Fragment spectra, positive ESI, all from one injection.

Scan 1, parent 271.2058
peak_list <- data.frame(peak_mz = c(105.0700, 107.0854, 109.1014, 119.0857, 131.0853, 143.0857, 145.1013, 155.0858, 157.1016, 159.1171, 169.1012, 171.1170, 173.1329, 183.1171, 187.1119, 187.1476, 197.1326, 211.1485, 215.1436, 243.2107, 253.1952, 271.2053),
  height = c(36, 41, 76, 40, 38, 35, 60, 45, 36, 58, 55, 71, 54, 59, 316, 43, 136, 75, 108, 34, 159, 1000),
  label = c("C8H9+ (loss of C11H18O)", "C8H11+ (loss of C11H16O)", "C8H13+ (loss of C11H14O)", "C9H11+ (loss of C10H16O)", NA, "C11H11+ (loss of C8H16O)", NA, "C12H11+ (loss of C7H16O)", "C12H13+ (loss of C7H14O)", "C12H15+ (loss of C7H12O)", "C13H13+ (loss of C6H14O)", "C13H15+ (loss of C6H12O)", "C13H17+ (loss of C6H10O)", "C14H15+ (loss of C5H12O)", "C13H15O+ (loss of C6H12)", "C14H19+ (loss of C5H8O)", "C15H17+ (loss of C4H10O)", "C16H19+ (loss of C3H8O)", "C15H19O+ (loss of C4H8)", "C18H27+ (loss of CO)", "C19H25+ (loss of H2O)", "precursor"))
What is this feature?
Ion formula C19H27O+; adduct and structure open. RT 11.0 min.

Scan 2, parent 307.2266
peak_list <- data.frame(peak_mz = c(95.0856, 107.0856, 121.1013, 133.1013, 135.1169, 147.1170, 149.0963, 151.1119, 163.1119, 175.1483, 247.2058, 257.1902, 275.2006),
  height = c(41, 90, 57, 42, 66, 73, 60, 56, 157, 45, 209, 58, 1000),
  label = c("C7H11+", "C8H11+", "C9H13+ (loss of C10H18O3)", "C10H13+ (loss of C9H18O3)", "C10H15+ (loss of C9H16O3)", "C11H15+ (loss of C8H16O3)", "C10H13O+ (loss of C9H18O2)", "C10H15O+ (loss of C9H16O2)", "C11H15O+ (loss of C8H16O2)", "C13H19+ (loss of C6H12O3)", "C17H27O+ (loss of C2H4O2)", "C18H25O+ (loss of CH6O2)", "C18H27O2+ (loss of CH4O)"))
What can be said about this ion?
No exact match. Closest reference: FA 18:2;O3 ([M+H-2H2O]+ 293.2111), shifted by +14.0157 (+CH2). That gives C19H31O3+. The scaffold is a hypothesis. RT 10.7 min.

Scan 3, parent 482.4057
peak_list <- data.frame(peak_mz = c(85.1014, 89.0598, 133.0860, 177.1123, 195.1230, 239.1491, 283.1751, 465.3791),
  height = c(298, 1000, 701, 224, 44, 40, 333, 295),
  label = c("C6H13+", NA, NA, NA, "C8H19O5+", "C10H23O6+", "C12H27O7+ (loss of C13H29N)", "C25H53O7+ (loss of NH3)"))
Best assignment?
Likely formula C25H52O7 ([M+NH4]+, ion C25H56NO7+). RT 10.9 min.
Chance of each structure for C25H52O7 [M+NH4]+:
- CCCCCCCCCCCCCOCCOCCOCCOCCOCCOCCO: 0.30
- CC(C)CCCCCCCCCCOCCOCCOCCOCCOCCOCCO: 0.09
- not listed: 0.61

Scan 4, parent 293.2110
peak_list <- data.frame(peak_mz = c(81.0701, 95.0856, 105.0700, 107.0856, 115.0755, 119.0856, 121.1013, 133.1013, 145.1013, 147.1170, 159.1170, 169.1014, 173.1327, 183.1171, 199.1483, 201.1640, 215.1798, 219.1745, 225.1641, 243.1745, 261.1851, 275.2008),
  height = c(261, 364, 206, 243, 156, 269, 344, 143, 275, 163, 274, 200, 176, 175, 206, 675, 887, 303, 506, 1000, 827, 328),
  label = c("C6H9+", "C7H11+ (loss of C11H18O3)", "C8H9+ (loss of C10H20O3)", "C8H11+ (loss of C10H18O3)", "C6H11O2+ (loss of C12H18O)", "C9H11+ (loss of C9H18O3)", "C9H13+ (loss of C9H16O3)", "C10H13+ (loss of C8H16O3)", NA, "C11H15+ (loss of C7H14O3)", "C12H15+ (loss of C6H14O3)", NA, "C13H17+ (loss of C5H12O3)", NA, "C15H19+ (loss of C3H10O3)", "C15H21+ (loss of C3H8O3)", "C16H23+ (loss of C2H6O3)", "C15H23O+ (loss of C3H6O2)", "C17H21+ (loss of CH8O3)", "C17H23O+ (loss of CH6O2)", "C17H25O2+ (loss of CH4O)", "C18H27O2+ (loss of H2O)"))
What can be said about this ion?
Ion formula C18H29O3+; adduct and structure open. RT 10.6 min.
Chance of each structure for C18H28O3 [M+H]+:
- COC(=O)CCCC=CCC1CC2CC(C1C=O)C2(C)C: 0.06
- COC(=O)CC1(C)CCC2C(CCC3(C)C(=O)CCC23)C1: 0.04
- not listed: 0.90

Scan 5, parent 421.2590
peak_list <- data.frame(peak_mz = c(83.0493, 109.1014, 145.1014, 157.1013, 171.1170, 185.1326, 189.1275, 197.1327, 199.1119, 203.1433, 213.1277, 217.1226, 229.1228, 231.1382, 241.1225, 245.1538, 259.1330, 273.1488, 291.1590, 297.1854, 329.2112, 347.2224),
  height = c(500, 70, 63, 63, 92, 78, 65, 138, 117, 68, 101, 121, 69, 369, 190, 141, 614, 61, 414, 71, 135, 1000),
  label = c("C5H7O+", "C8H13+", NA, "C12H13+", "C13H15+", "C14H17+", "C13H17O+", "C15H17+", "C14H15O+", "C14H19O+", "C15H17O+", "C14H17O2+", "C15H17O2+ (loss of C9H20O4)", "C15H19O2+ (loss of C9H18O4)", NA, "C16H21O2+ (loss of C8H16O4)", "C16H19O3+ (loss of C8H18O3)", "C17H21O3+ (loss of C7H16O3)", "C17H23O4+ (loss of C7H14O2)", NA, "C21H29O3+ (loss of C3H8O3)", "C21H31O4+ (loss of C3H6O2)"))
Best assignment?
Ion formula C24H37O6+; adduct and structure open. RT 10.8 min.

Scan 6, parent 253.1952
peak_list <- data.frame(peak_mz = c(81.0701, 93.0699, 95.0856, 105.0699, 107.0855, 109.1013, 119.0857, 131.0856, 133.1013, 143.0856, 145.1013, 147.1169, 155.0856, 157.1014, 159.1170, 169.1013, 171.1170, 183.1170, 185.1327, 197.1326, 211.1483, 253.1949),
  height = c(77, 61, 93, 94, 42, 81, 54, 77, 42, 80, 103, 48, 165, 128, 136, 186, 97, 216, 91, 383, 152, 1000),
  label = c("C6H9+ (loss of C13H16)", "C7H9+ (loss of C12H16)", "C7H11+ (loss of C12H14)", "C8H9+ (loss of C11H16)", "C8H11+ (loss of C11H14)", "C8H13+ (loss of C11H12)", "C9H11+ (loss of C10H14)", NA, "C10H13+ (loss of C9H12)", "C11H11+ (loss of C8H14)", NA, "C11H15+ (loss of C8H10)", "C12H11+ (loss of C7H14)", "C12H13+ (loss of C7H12)", "C12H15+ (loss of C7H10)", "C13H13+ (loss of C6H12)", "C13H15+ (loss of C6H10)", "C14H15+ (loss of C5H10)", "C14H17+ (loss of C5H8)", "C15H17+ (loss of C4H8)", "C16H19+ (loss of C3H6)", "precursor"))
Annotation?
Ion formula C19H25+; adduct and structure open. RT 10.7 min.

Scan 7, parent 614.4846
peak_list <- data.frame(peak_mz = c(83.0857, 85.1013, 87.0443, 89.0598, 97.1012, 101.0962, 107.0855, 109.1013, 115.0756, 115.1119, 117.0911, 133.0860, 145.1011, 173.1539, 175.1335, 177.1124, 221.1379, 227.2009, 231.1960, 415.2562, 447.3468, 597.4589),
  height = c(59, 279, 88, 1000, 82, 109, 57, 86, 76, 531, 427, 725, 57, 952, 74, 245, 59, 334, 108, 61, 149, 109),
  label = c("C6H11+", "C6H13+", "C4H7O2+", "C4H9O2+", "C7H13+", "C6H13O+", "C8H11+", "C8H13+", "C6H11O2+", "C7H15O+", "C6H13O2+", "C6H13O3+", NA, "C10H21O2+", "C9H19O3+", "C8H17O4+", "C10H21O5+", "C14H27O2+", "C13H27O3+", NA, NA, "C31H65O10+ (loss of NH3)"))
What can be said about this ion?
Likely formula C31H64O10 ([M+NH4]+, ion C31H68NO10+). Class: Organooxygen compounds. RT 10.8 min.
Chance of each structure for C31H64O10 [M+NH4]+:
- CCCCOCC(C)OCC(C)OCC(C)OCC(C)OCC(C)OCC(C)OCC(C)OCC(C)OCC(C)O: 0.43
- CCCCOC(C)COC(C)COC(C)COC(C)COC(C)COC(C)COC(C)COC(C)COC(C)CO: 0.14
- not listed: 0.43

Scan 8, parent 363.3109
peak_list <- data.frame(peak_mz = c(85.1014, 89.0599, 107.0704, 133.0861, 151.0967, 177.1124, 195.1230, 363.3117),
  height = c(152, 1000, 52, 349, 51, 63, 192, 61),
  label = c("C6H13+", NA, "C4H11O3+", NA, "C6H15O4+", NA, "C8H19O5+ (loss of C12H24)", "precursor"))
Annotation?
Ion formula C20H43O5+; adduct and structure open. RT 10.9 min.

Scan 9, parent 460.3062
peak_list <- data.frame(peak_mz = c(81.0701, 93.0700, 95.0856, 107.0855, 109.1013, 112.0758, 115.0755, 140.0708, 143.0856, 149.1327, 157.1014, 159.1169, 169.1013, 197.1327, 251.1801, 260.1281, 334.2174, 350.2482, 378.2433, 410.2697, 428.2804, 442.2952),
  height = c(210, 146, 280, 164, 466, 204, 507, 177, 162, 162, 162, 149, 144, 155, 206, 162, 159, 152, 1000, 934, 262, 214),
  label = c("C6H9+", "C7H9+", "C7H11+", "C8H11+", "C8H13+", "C6H10NO+", "C6H11O2+", "C7H10NO2+", "C11H11+", "C11H17+", "C12H13+", "C12H15+", "C13H13+", "C15H17+", "C19H23+", "C15H18NO3+", NA, "C24H32NO+ (loss of C3H10O4)", "C25H32NO2+ (loss of C2H10O3)", "C26H36NO3+ (loss of CH6O2)", "C26H38NO4+ (loss of CH4O)", "C27H40NO4+ (loss of H2O)"))
Best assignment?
Ion formula C27H42NO5+; adduct and structure open. RT 10.8 min.

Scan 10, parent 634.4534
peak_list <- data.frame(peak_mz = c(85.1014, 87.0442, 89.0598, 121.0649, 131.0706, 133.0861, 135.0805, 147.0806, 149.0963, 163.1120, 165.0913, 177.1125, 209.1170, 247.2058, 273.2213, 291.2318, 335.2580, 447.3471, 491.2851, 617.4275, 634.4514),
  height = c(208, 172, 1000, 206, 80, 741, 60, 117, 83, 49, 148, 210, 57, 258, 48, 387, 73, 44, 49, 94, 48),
  label = c("C6H13+ from *CCCCCC", "C4H7O2+", "C4H9O2+ from *CCOCCO", "C8H9O+", "C6H11O3+", "C6H13O3+ from *CCOCCOCCO", "C9H11O+", "C10H11O+", "C10H13O+", "C11H15O+", "C10H13O2+", "C8H17O4+ from *CCOCCOCCOCCO", "C12H17O3+", "C17H27O+ from *CCOc1ccc(CCCCCCCCC)cc1", "C19H29O+", "C19H31O2+ from *CCOCCOc1ccc(CCCCCCCCC)cc1", "C21H35O3+ from *CCOCCOCCOc1ccc(CCCCCCCCC)cc1", NA, "C24H43O10+ from *c1ccc(OCCOCCOCCOCCOCCOCCOCCOCCOCCO)cc1", "C33H61O10+ (loss of NH3)", "precursor"))
What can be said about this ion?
Putatively Nonoxynol-9 (C33H60O10, [M+NH4]+): CCCCCCCCCc1ccc(OCCOCCOCCOCCOCCOCCOCCOCCOCCO)cc1 No standard was run, so an isomer is possible. RT 10.7 min.

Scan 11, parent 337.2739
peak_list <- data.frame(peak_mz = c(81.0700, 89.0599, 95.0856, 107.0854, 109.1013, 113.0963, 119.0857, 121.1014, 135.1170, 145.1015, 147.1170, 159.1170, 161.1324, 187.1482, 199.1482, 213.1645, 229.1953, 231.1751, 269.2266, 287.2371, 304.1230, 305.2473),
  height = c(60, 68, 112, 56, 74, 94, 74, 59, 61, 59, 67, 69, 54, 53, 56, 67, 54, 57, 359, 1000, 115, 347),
  label = c("C6H9+", NA, "C7H11+", "C8H11+", "C8H13+", "C7H13O+", "C9H11+", "C9H13+", "C10H15+", NA, "C11H15+ (loss of C10H22O3)", "C12H15+ (loss of C9H22O3)", "C12H17+ (loss of C9H20O3)", NA, NA, NA, NA, NA, "C20H29+ (loss of CH8O3)", "C20H31O+ (loss of CH6O2)", NA, "C20H33O2+ (loss of CH4O)"))
What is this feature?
Ion formula C21H37O3+; adduct and structure open. RT 11.0 min.

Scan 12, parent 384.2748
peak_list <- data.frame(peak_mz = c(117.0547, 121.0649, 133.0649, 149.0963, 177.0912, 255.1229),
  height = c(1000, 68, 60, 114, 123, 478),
  label = c("C5H9O3+", "C8H9O+", "C9H9O+", "C10H13O+", "C11H13O2+", "C13H19O5+ (loss of C8H19N)"))
Identity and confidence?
Ion formula C21H38NO5+; adduct and structure open. Class: Benzene and substituted derivatives. RT 10.8 min.

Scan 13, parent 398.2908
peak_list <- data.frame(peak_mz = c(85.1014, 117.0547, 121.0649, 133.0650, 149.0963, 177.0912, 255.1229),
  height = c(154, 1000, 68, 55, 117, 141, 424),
  label = c("C6H13+", "C5H9O3+", "C8H9O+", "C9H9O+", "C10H13O+", "C11H13O2+", "C13H19O5+ (loss of C9H21N)"))
Annotation?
Ion formula C22H40NO5+; adduct and structure open. Class: Phenol ethers. RT 11.0 min.

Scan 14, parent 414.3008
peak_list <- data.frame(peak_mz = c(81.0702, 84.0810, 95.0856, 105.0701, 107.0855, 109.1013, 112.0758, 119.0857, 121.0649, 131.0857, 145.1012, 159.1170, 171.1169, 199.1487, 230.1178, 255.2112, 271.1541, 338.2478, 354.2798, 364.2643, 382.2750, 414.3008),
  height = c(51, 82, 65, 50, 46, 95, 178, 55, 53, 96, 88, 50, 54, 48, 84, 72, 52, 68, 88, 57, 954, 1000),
  label = c("C6H9+", "C5H10N+", "C7H11+", "C8H9+", "C8H11+", "C8H13+", "C6H10NO+", "C9H11+", "C8H9O+", NA, NA, "C12H15+", "C13H15+", "C15H19+", "C14H16NO2+ (loss of C12H24O)", "C19H27+ (loss of C7H13NO3)", NA, "C23H32NO+ (loss of C3H8O2)", "C24H36NO+ (loss of C2H4O2)", "C25H34NO+ (loss of CH6O2)", "C25H36NO2+ (loss of CH4O)", "precursor"))
Which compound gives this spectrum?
Ion formula C26H40NO3+; adduct and structure open. RT 10.9 min.

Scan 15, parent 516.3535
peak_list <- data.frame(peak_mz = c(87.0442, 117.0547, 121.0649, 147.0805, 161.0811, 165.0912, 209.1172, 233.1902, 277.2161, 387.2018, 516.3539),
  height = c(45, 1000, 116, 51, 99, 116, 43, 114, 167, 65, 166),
  label = c("C4H7O2+", "C5H9O3+", "C8H9O+", "C10H11O+", "C7H13O4+", "C10H13O2+", "C12H17O3+", "C16H25O+", "C18H29O2+", "C19H31O8+ (loss of C8H19N)", "precursor"))
Best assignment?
Likely formula C27H46O8 ([M+NH4]+, ion C27H50NO8+). RT 10.7 min.
Chance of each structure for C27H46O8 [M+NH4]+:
- COC(=O)COCCOCCOCCOCCOCCOc1ccc(C(C)(C)CC(C)(C)C)cc1 (in silico): 0.23
- not listed: 0.77

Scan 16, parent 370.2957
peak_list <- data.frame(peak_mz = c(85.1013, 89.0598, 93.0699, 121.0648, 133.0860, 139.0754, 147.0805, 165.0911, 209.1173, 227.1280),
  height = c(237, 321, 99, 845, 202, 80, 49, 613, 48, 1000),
  label = c("C6H13+", NA, "C7H9+", "C8H9O+", NA, "C8H11O2+", "C10H11O+", "C10H13O2+", NA, "C12H19O4+ (loss of C9H21N)"))
Identity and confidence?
Likely formula C21H36O4 ([M+NH4]+, ion C21H40NO4+). RT 10.7 min.
Chance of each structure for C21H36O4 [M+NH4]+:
- CCCCCCC(C)(C)c1ccc(OCCOCCOCCO)cc1: 0.29
- not listed: 0.71

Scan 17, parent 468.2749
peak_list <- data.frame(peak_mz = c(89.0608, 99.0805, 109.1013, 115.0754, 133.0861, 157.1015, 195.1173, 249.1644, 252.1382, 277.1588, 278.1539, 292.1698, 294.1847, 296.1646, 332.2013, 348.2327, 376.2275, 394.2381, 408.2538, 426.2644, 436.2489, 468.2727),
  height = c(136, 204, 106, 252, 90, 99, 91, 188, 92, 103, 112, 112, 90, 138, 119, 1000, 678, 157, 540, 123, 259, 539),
  label = c(NA, "C6H11O+", "C8H13+", "C6H11O2+", NA, "C12H13+", "C15H15+", "C19H21+", "C17H18NO+", "C20H21O+ (loss of C8H17NO4)", "C19H20NO+ (loss of C9H18O4)", "C20H22NO+ (loss of C8H16O4)", "C20H24NO+ (loss of C8H14O4)", "C19H22NO2+ (loss of C9H16O3)", "C23H26NO+ (loss of C5H12O4)", "C24H30NO+ (loss of C4H8O4)", "C25H30NO2+ (loss of C3H8O3)", "C25H32NO3+ (loss of C3H6O2)", "C26H34NO3+ (loss of C2H4O2)", "C26H36NO4+ (loss of C2H2O)", "C27H34NO4+ (loss of CH4O)", "precursor"))
Identity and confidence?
Ion formula C28H38NO5+; adduct and structure open. RT 10.6 min.

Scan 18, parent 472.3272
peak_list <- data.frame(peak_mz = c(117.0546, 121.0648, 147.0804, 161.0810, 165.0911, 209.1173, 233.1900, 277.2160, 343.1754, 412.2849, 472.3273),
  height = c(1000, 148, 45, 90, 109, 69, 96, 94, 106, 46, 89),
  label = c("C5H9O3+", "C8H9O+", "C10H11O+", "C7H13O4+", "C10H13O2+", "C12H17O3+", "C16H25O+", "C18H29O2+ (loss of C7H17NO5)", "C17H27O7+ (loss of C8H19N)", NA, "precursor"))
Which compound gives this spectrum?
Likely formula C25H42O7 ([M+NH4]+, ion C25H46NO7+). RT 10.7 min.
Chance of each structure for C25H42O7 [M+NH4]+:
- COC(=O)COCCOCCOCCOCCOc1ccc(C(C)(C)CC(C)(C)C)cc1 (in silico): 0.21
- CCCCCCCCc1ccc(OCCOCCOCCOCCOCC(=O)OC)cc1: 0.04
- not listed: 0.75

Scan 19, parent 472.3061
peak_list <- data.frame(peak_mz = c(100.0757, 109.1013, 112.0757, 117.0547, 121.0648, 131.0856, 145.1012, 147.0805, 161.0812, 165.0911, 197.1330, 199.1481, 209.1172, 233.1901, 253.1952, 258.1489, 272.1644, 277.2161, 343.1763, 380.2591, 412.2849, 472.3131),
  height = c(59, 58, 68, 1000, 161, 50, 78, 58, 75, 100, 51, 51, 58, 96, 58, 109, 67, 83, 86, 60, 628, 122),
  label = c("C5H10NO+", "C8H13+", "C6H10NO+", "C5H9O3+", "C8H9O+", NA, NA, "C10H11O+", "C7H13O4+", "C10H13O2+", "C15H17+", "C15H19+", "C12H17O3+", "C16H25O+", "C19H25+", "C16H20NO2+", "C17H22NO2+", "C18H29O2+ (loss of C10H13NO3)", NA, "C25H34NO2+ (loss of C3H8O3)", "C26H38NO3+ (loss of C2H4O2)", NA))
Identity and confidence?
Tentative composition C28H42NO5+. RT 10.7 min.

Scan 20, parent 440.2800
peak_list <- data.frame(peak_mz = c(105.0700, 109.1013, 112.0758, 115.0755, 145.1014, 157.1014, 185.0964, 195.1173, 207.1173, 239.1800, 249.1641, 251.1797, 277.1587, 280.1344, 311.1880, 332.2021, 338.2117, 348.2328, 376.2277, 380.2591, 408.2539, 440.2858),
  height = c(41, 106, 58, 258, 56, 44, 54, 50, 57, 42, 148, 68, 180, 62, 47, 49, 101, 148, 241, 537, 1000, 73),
  label = c("C8H9+", "C8H13+", "C6H10NO+", "C6H11O2+", NA, "C12H13+", "C13H13O+", "C15H15+", "C16H15+", "C18H23+", "C19H21+ (loss of C8H17NO4)", "C19H23+ (loss of C8H15NO4)", "C20H21O+ (loss of C7H17NO3)", "C18H18NO2+ (loss of C9H20O2)", NA, NA, "C22H28NO2+ (loss of C5H10O2)", "C24H30NO+ (loss of C3H8O3)", "C25H30NO2+ (loss of C2H8O2)", "C25H34NO2+ (loss of C2H4O2)", "C26H34NO3+ (loss of CH4O)", NA))
What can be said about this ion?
Ion formula C27H38NO4+; adduct and structure open. RT 11.0 min.

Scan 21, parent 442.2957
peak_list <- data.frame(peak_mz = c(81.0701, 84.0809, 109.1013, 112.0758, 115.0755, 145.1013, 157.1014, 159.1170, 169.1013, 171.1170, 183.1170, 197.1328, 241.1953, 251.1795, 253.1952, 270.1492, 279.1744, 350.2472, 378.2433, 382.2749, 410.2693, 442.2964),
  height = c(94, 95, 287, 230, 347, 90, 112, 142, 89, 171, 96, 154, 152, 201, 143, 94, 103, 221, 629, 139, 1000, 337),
  label = c("C6H9+", "C5H10N+", "C8H13+", "C6H10NO+", "C6H11O2+", NA, "C12H13+", "C12H15+", "C13H13+", "C13H15+", "C14H15+", "C15H17+", "C18H25+", "C19H23+ (loss of C8H17NO4)", "C19H25+ (loss of C8H15NO4)", "C17H20NO2+ (loss of C10H20O2)", "C20H23O+ (loss of C7H17NO3)", "C24H32NO+ (loss of C3H8O3)", "C25H32NO2+ (loss of C2H8O2)", "C25H36NO2+ (loss of C2H4O2)", "C26H36NO3+ (loss of CH4O)", "precursor"))
Which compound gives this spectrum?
Ion formula C27H40NO4+; adduct and structure open. RT 10.9 min.

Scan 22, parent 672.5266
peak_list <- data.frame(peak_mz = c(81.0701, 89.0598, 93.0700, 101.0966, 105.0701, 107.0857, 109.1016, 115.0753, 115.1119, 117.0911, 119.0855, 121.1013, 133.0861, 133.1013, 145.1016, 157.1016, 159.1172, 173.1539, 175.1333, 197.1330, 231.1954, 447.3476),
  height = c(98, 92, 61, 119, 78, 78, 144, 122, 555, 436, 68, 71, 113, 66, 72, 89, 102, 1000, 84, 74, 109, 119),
  label = c("C6H9+", "C4H9O2+", "C7H9+", "C6H13O+", "C8H9+", "C8H11+", "C8H13+", "C6H11O2+", "C7H15O+", "C6H13O2+", "C9H11+", "C9H13+", "C6H13O3+", "C10H13+", NA, "C12H13+", "C12H15+", "C10H21O2+", "C9H19O3+", "C15H17+", "C13H27O3+", NA))
What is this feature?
Likely formula C34H70O11 ([M+NH4]+, ion C34H74NO11+). RT 10.9 min.
Chance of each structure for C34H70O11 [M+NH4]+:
- CCCCOC(C)COC(C)COC(C)COC(C)COC(C)COC(C)COC(C)COC(C)COC(C)COC(C)CO: 0.15
- CCCCOCC(C)OCC(C)OCC(C)OCC(C)OCC(C)OCC(C)OCC(C)OCC(C)OCC(C)OCC(C)O (in silico): 0.12
- not listed: 0.73

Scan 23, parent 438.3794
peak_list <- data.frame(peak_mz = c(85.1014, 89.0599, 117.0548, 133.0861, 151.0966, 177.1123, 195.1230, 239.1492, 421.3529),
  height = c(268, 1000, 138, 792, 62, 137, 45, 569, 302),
  label = c("C6H13+", NA, "C5H9O3+", NA, "C6H15O4+", NA, "C8H19O5+", "C10H23O6+ (loss of C13H29N)", "C23H49O6+ (loss of NH3)"))
Best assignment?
Likely formula C23H48O6 ([M+NH4]+, ion C23H52NO6+). RT 10.9 min.
Chance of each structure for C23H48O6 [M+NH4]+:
- 2-[2-[2-[2-(2-tridecoxyethoxy)ethoxy]ethoxy]ethoxy]ethanol, CCCCCCCCCCCCCOCCOCCOCCOCCOCCO: 0.30
- not listed: 0.70

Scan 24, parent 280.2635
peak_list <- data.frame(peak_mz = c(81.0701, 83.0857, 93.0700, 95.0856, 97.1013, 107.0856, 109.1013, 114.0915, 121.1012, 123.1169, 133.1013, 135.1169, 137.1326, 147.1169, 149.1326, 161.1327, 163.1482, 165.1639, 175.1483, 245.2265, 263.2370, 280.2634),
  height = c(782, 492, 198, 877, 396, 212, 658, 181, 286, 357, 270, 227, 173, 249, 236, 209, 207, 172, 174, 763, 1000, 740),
  label = c("C6H9+ (loss of C12H25NO)", "C6H11+ (loss of C12H23NO)", "C7H9+ (loss of C11H25NO)", "C7H11+ (loss of C11H23NO)", "C7H13+ (loss of C11H21NO)", "C8H11+ (loss of C10H23NO)", "C8H13+ (loss of C10H21NO)", "C6H12NO+ (loss of C12H22)", "C9H13+ (loss of C9H21NO)", "C9H15+ (loss of C9H19NO)", "C10H13+ (loss of C8H21NO)", "C10H15+ (loss of C8H19NO)", "C10H17+ (loss of C8H17NO)", "C11H15+ (loss of C7H19NO)", "C11H17+ (loss of C7H17NO)", NA, "C12H19+ (loss of C6H15NO)", "C12H21+ (loss of C6H13NO)", NA, "C18H29+ (loss of H2O + NH3)", "C18H31O+ (loss of NH3)", "precursor"))
What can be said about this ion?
Ion formula C18H34NO+; adduct and structure open. RT 10.9 min.

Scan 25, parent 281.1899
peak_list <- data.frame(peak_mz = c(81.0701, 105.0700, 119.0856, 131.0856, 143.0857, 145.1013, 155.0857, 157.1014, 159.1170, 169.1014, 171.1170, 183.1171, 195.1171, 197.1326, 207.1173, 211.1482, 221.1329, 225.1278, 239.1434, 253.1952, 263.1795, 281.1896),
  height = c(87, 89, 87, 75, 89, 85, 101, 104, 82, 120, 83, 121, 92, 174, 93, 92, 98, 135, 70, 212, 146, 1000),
  label = c("C6H9+", "C8H9+ (loss of C12H16O)", "C9H11+ (loss of C11H14O)", NA, "C11H11+ (loss of C9H14O)", NA, "C12H11+ (loss of C8H14O)", "C12H13+ (loss of C8H12O)", "C12H15+ (loss of C8H10O)", "C13H13+ (loss of C7H12O)", "C13H15+ (loss of C7H10O)", "C14H15+ (loss of C6H10O)", "C15H15+ (loss of C5H10O)", "C15H17+ (loss of C5H8O)", "C16H15+ (loss of C4H10O)", "C16H19+ (loss of C4H6O)", "C17H17+ (loss of C3H8O)", "C16H17O+ (loss of C4H8)", "C17H19O+ (loss of C3H6)", "C19H25+ (loss of CO)", "C20H23+ (loss of H2O)", "precursor"))
What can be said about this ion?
Ion formula C20H25O+; adduct and structure open. RT 10.8 min.

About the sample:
Source given for the study: environmental samples
Mass spectrometer: Q Exactive
This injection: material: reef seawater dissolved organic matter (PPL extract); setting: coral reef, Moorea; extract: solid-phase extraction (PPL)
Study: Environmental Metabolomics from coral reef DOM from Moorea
